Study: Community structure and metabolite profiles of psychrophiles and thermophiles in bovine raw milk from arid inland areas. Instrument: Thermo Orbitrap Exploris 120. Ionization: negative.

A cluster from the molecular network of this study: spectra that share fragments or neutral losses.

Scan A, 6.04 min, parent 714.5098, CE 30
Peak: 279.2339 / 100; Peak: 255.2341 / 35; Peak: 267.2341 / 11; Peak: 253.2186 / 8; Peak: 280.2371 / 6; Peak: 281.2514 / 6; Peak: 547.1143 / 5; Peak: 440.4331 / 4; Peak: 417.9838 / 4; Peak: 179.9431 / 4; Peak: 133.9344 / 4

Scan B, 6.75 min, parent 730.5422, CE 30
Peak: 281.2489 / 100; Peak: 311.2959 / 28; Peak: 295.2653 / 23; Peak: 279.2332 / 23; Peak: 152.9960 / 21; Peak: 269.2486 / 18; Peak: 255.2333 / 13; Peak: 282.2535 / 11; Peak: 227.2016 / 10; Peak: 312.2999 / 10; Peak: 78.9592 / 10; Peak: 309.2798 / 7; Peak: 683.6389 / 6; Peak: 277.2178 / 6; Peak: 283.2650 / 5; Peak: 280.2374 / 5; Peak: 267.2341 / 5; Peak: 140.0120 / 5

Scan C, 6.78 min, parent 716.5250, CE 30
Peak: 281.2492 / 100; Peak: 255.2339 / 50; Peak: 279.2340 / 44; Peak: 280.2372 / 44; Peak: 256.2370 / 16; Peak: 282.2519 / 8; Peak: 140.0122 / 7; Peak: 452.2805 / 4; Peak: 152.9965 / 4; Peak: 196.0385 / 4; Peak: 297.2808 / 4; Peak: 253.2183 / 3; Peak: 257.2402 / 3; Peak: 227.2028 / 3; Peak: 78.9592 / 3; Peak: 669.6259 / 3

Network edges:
B = C +CH2 (14.0173)
C = A +H2 (2.0151)

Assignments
C: Head-group and chain ions give phosphatidylethanolamine: PE 16:0_18:1, C39H76NO8P, [M-H]-.
B: PE 35:1, C40H78NO8P, [M-H]-; phosphatidylethanolamine by its class-specific fragments.
A: C39H73NO8P-; most likely C39H74NO8P as [M-H]-. No structure assigned. Class: Glycerophospholipids.
